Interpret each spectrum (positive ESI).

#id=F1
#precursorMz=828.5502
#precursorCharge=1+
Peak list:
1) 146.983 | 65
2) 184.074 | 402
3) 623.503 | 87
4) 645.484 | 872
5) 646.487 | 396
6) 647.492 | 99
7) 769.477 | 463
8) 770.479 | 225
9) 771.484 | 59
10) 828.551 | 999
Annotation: Composition C46H80NNaO8P+; not identified further. Likely class: Glycerophospholipids. Elutes at 13.5 min. Collision energy 15.
Annotated peaks: 146.983: C2H5NaO4P+; 769.477: C43H71NaO8P+ (loss of C3H9N); 828.551: C46H80NNaO8P+ (precursor)

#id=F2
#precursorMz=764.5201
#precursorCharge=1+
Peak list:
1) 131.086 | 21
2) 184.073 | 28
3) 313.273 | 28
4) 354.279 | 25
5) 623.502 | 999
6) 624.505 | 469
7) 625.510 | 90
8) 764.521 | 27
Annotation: Fragments are those of a phosphatidylethanolamine. Mass fits PE 38:6, C43H74NO8P, as [M+H]+. Elutes at 13.3 min. Collision energy 15.

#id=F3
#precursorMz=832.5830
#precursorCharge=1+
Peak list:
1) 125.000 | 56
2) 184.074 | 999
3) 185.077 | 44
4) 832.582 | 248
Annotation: Ion C48H83NO8P+, likely [M+H]+ of C48H82NO8P; structure open. Elutes at 13.7 min. Collision energy 15.
Annotated peaks: 125.000: C2H6O4P+; 184.074: C5H15NO4P+; 832.582: C48H83NO8P+ (precursor)

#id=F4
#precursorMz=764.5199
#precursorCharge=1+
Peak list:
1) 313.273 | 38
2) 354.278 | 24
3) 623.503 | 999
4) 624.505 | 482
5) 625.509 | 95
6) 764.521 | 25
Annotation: PE 38:6, C43H74NO8P, [M+H]+; phosphatidylethanolamine by its class-specific fragments. Elutes at 12.7 min. Collision energy 15.

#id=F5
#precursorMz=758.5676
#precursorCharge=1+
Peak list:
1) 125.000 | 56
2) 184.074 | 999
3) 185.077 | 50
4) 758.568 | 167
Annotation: [M+H]+ of PC 34:2, C42H80NO8P. Elutes at 13.6 min. Collision energy 15.
Annotated peaks: 125.000: C2H6O4P+; 184.074: C5H15NO4P+; 758.568: C42H81NO8P+ (precursor)

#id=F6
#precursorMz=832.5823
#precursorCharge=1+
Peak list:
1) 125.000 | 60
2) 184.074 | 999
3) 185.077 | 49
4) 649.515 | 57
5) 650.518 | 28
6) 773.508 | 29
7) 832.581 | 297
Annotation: Composition C46H84NNaO8P+; not identified further. Likely class: Glycerophospholipids. This ion alone may not settle the call. Elutes at 14.3 min. Collision energy 15.

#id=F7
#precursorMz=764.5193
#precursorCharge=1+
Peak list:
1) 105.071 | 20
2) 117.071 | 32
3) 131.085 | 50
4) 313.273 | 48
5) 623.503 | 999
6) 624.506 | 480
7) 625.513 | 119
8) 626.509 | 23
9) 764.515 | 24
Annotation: [M+H]+ of PE 38:6, C43H74NO8P (rule-based lipid annotation). Elutes at 12.5 min. Collision energy 15.
Annotated peaks: 131.085: C10H11+; 313.273: C19H37O3+; 764.515: C43H75NO8P+ (precursor)

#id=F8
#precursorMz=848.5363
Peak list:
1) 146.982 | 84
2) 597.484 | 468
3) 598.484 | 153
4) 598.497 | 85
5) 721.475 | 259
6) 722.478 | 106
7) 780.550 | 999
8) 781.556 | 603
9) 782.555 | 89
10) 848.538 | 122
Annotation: No confident match or formula. Elutes at 12.4 min. Collision energy 15.

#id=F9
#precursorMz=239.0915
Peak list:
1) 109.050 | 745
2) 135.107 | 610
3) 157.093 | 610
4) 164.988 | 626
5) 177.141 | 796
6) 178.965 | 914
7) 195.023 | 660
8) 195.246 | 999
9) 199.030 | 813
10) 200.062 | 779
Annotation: Not annotated. Elutes at 12.6 min. Collision energy 15.

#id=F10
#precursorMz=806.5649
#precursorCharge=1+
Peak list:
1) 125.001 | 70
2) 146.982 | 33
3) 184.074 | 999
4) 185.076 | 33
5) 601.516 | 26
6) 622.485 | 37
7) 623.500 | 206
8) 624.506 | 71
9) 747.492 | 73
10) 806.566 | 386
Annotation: Ion C46H81NO8P+, likely [M+H]+ of C46H80NO8P; structure open. Elutes at 12.7 min. Collision energy 15.
Annotated peaks: 125.001: C2H6O4P+; 184.074: C5H15NO4P+; 806.566: C46H81NO8P+ (precursor)

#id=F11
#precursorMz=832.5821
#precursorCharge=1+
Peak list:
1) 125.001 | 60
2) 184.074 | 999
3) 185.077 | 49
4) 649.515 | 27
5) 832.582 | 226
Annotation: phosphatidylcholine; PC 40:7; C48H82NO8P; [M+H]+. Elutes at 13.5 min. Collision energy 15.
Annotated peaks: 125.001: C2H6O4P+; 184.074: C5H15NO4P+; 832.582: C48H83NO8P+ (precursor)

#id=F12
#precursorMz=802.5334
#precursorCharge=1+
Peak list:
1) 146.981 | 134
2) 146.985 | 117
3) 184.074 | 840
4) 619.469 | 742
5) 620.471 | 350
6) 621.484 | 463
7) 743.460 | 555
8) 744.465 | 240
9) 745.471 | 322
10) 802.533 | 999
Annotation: Composition C44H78NNaO8P+; not identified further. Likely class: Glycerophospholipids. Elutes at 12.5 min. Collision energy 15.
Annotated peaks: 146.985: C4H4O4P+; 743.460: C41H69NaO8P+ (loss of C3H9N); 745.471: C40H69NNaO8P+•; 802.533: C44H78NNaO8P+ (precursor)

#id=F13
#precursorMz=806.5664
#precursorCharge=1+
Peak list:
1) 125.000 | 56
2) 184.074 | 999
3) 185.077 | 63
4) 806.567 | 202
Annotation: Composition C44H82NNaO8P+; not identified further. This ion alone may not settle the call. Elutes at 14.4 min. Collision energy 15.

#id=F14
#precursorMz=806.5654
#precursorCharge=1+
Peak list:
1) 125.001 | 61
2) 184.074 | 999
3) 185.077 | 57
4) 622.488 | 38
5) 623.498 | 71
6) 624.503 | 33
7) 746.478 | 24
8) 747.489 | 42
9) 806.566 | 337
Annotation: [M+H]+ of PC 38:6, C46H80NO8P (rule-based lipid annotation). Elutes at 13.3 min. Collision energy 15.
Annotated peaks: 125.001: C2H6O4P+; 184.074: C5H15NO4P+; 806.566: C46H81NO8P+ (precursor)

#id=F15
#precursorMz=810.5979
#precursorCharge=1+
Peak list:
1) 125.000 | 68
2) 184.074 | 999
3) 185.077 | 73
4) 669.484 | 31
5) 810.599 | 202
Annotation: PC 38:4, C46H84NO8P, [M+H]+; phosphatidylcholine by its class-specific fragments. Elutes at 14.3 min. Collision energy 15.
Annotated peaks: 125.000: C2H6O4P+; 184.074: C5H15NO4P+; 810.599: C46H85NO8P+ (precursor)

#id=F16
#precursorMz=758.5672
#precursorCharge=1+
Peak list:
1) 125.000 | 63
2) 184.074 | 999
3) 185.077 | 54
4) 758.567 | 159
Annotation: [M+H]+ of PC 34:2, C42H80NO8P. Elutes at 14.2 min. Collision energy 15.
Annotated peaks: 125.000: C2H6O4P+; 184.074: C5H15NO4P+; 758.567: C42H81NO8P+ (precursor)

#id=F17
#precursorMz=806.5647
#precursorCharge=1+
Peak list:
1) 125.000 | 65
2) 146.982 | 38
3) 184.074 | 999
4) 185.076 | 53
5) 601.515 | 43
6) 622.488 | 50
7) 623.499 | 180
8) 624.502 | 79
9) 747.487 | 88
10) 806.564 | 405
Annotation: Ion C46H81NO8P+, likely [M+H]+ of C46H80NO8P; structure open. Elutes at 13.0 min. Collision energy 15.
Annotated peaks: 125.000: C2H6O4P+; 184.074: C5H15NO4P+; 806.564: C46H81NO8P+ (precursor)

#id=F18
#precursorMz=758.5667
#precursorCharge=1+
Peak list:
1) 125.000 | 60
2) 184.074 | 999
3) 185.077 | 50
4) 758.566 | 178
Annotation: [M+H]+ of PC 34:2, C42H80NO8P. Elutes at 12.7 min. Collision energy 15.
Annotated peaks: 125.000: C2H6O4P+; 184.074: C5H15NO4P+; 758.566: C42H81NO8P+ (precursor)

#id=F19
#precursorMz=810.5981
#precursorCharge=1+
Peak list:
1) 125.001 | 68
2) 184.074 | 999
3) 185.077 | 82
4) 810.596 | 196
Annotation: Ion C46H85NO8P+, likely [M+H]+ of C46H84NO8P; structure open. Elutes at 14.6 min. Collision energy 15.
Annotated peaks: 125.001: C2H6O4P+; 184.074: C5H15NO4P+; 810.596: C46H85NO8P+ (precursor)

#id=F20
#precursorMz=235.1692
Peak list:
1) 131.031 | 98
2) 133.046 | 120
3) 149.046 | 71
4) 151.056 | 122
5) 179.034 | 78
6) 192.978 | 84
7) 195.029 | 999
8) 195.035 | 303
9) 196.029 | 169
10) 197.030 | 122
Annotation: No annotation. Elutes at 12.7 min. Collision energy 15.

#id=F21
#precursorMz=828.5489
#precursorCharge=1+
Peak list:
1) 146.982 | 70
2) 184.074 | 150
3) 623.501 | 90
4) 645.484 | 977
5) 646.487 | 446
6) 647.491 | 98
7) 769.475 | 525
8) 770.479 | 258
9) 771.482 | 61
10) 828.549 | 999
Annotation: Composition C46H80NNaO8P+; not identified further. Likely class: Glycerophospholipids. Elutes at 14.1 min. Collision energy 15.
Annotated peaks: 146.982: C2H5NaO4P+; 769.475: C43H71NaO8P+ (loss of C3H9N); 828.549: C46H80NNaO8P+ (precursor)

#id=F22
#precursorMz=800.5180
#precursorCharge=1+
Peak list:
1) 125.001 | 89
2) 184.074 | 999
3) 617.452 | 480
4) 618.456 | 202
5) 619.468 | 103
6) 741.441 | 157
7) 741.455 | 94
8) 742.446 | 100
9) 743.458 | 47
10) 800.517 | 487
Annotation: Composition C44H76NNaO8P+; not identified further. Elutes at 14.0 min. Collision energy 15.
Annotated peaks: 742.446: C40H66NNaO8P+ (loss of C4H10); 800.517: C44H76NNaO8P+ (precursor)

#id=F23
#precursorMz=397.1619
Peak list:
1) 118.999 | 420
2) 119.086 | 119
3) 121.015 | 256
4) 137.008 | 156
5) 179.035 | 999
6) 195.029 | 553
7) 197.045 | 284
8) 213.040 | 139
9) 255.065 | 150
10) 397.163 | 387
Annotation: No annotation. Elutes at 12.6 min. Collision energy 15.

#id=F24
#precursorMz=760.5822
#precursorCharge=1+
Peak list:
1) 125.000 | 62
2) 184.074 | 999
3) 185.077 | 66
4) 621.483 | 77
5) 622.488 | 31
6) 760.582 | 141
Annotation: Fragments are those of a phosphatidylcholine. Mass fits PC 34:1, C42H82NO8P, as [M+H]+. Elutes at 14.6 min. Collision energy 15.
Annotated peaks: 125.000: C2H6O4P+; 184.074: C5H15NO4P+; 621.483: C34H70O7P+; 760.582: C42H83NO8P+ (precursor)

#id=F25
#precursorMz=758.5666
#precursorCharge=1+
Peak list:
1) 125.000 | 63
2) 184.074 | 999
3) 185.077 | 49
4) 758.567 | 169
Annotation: [M+H]+ of PC 34:2, C42H80NO8P. Elutes at 13.0 min. Collision energy 15.
Annotated peaks: 125.000: C2H6O4P+; 184.074: C5H15NO4P+; 758.567: C42H81NO8P+ (precursor)

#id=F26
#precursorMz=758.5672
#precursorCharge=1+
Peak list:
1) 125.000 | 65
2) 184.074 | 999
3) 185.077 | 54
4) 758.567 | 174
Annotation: [M+H]+ of PC 34:2, C42H80NO8P. Elutes at 12.4 min. Collision energy 15.
Annotated peaks: 125.000: C2H6O4P+; 184.074: C5H15NO4P+; 758.567: C42H81NO8P+ (precursor)

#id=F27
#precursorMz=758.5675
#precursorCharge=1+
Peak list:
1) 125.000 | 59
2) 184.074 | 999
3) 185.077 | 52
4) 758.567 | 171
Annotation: [M+H]+ of PC 34:2, C42H80NO8P. Elutes at 13.9 min. Collision energy 15.
Annotated peaks: 125.000: C2H6O4P+; 184.074: C5H15NO4P+; 758.567: C42H81NO8P+ (precursor)

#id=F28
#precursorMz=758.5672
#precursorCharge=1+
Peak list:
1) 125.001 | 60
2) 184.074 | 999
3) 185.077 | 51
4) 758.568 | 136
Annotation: [M+H]+ of PC 34:2, C42H80NO8P. Elutes at 14.4 min. Collision energy 15.
Annotated peaks: 125.001: C2H6O4P+; 184.074: C5H15NO4P+; 758.568: C42H81NO8P+ (precursor)

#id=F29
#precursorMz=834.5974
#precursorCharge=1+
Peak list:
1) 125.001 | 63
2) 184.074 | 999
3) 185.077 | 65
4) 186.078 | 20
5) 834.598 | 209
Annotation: [M+H]+ of PC 40:6, C48H84NO8P (rule-based lipid annotation). Elutes at 14.6 min. Collision energy 15.
Annotated peaks: 125.001: C2H6O4P+; 184.074: C5H15NO4P+; 834.598: C48H85NO8P+ (precursor)

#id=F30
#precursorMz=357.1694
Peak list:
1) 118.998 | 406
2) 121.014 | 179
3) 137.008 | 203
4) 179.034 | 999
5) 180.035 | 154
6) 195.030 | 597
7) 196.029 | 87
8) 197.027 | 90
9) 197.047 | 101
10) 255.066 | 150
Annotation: No annotation. Elutes at 12.4 min. Collision energy 15.

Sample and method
Instrument: Waters SYNAPT G2-S
